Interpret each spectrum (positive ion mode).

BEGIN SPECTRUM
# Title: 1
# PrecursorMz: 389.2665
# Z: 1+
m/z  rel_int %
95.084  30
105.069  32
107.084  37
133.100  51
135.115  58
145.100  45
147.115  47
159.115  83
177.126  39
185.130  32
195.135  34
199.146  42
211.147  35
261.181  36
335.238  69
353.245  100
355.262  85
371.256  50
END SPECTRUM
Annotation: The ion is C24H37O4+. Class: Steroids and steroid derivatives. RT 295 s.
Peak formulas, by exact mass: 371.256 C24H35O3+ loss of H2O | 353.245 C24H33O2+ loss of 2 H2O | 261.181 C17H25O2+ | 211.147 C16H19+ | 199.146 C15H19+ | 195.135 C12H19O2+ | 185.130 C14H17+ | 177.126 C12H17O+ | 159.115 C12H15+ | 147.115 C11H15+ | 145.100 C11H13+ | 135.115 C10H15+ | 133.100 C10H13+ | 107.084 C8H11+ | 105.069 C8H9+ | 95.084 C7H11+

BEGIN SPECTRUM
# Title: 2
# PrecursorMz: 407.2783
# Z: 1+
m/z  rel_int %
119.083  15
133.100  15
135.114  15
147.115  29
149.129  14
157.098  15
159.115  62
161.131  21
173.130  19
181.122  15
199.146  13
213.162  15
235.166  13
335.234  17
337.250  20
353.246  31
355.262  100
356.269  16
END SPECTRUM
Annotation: Level 3: related to the [M+H-2H2O]+ ion of 3a,4b,7a-trihydroxy-5b-cholanoic acid, CC(CCC(=O)O)C1CCC2C3C(O)CC4C(O)C(O)CCC4(C)C3CCC12C, with +H2O2 (+34.0055 Da). That gives C24H39O5+. Reads as two hydroxyls across a double bond. The link is tentative. RT 304 s.
Peak formulas, by exact mass: 353.246 C24H33O2+ loss of 3 H2O | 235.166 C15H23O2+ | 213.162 C16H21+ | 199.146 C15H19+ | 181.122 C11H17O2+ | 173.130 C13H17+ | 161.131 C12H17+ | 159.115 C12H15+ | 157.098 C12H13+ | 147.115 C11H15+ | 135.114 C10H15+ | 133.100 C10H13+

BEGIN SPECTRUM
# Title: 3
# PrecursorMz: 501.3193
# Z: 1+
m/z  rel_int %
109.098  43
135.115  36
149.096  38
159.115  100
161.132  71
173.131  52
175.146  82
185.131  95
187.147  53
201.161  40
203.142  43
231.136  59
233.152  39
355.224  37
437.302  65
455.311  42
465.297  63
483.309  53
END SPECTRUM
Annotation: The ion is C30H45O6+. RT 336 s.
Peak formulas, by exact mass: 483.309 C30H43O5+ loss of H2O | 465.297 C30H41O4+ loss of 2 H2O | 455.311 C29H43O4+ loss of CH2O2 | 437.302 C29H41O3+ loss of CH2O2 + H2O | 355.224 C23H31O3+ | 233.152 C15H21O2+ | 231.136 C15H19O2+ | 203.142 C14H19O+ | 201.161 C15H21+ | 187.147 C14H19+ | 185.131 C14H17+ | 175.146 C13H19+ | 173.131 C13H17+ | 161.132 C12H17+ | 159.115 C12H15+ | 149.096 C10H13O+ | 135.115 C10H15+

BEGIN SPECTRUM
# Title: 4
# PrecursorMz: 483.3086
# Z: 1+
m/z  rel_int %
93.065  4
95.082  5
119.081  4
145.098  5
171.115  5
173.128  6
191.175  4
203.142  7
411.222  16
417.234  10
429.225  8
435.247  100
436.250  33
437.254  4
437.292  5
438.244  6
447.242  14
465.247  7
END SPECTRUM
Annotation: The ion is C30H43O5+. Another ion of the same compound would help confirm this. RT 339 s.
Peak formulas, by exact mass: 435.247 C28H35O4+ loss of C2H8O | 203.142 C14H19O+ | 171.115 C13H15+

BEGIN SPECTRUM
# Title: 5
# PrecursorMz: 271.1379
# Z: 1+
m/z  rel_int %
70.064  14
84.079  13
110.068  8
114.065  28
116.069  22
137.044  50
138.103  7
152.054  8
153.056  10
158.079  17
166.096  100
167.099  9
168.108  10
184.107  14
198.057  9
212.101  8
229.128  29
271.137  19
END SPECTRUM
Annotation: Ion C11H19N4O4+, likely [M+H]+ of C11H18N4O4; structure open. Class: Carboxylic acids and derivatives. RT 21 s.
Possible structures for C11H18N4O4 [M+H]+ (probability): CC(=O)NC(CCCNc1nc(O)c(C)[nH]1)C(=O)O: 50% | not listed: 50%
Peak formulas, by exact mass: 271.137 C11H19N4O4+ (precursor) | 229.128 C9H17N4O3+ loss of C2H2O | 212.101 C9H14N3O3+ loss of C2H5NO | 166.096 C8H12N3O+ | 137.044 C5H5N4O+ | 116.069 C5H10NO2+ | 114.065 C4H8N3O+ | 84.079 C5H10N+ | 70.064 C4H8N+

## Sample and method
Organism: Mus musculus
Acquired on: maXis
This injection: genotype: TH-Cre; time: day 5 of C21; treatment: activating DREADD virus with C21; material: feces
Tags: mouse, enteric nervous system
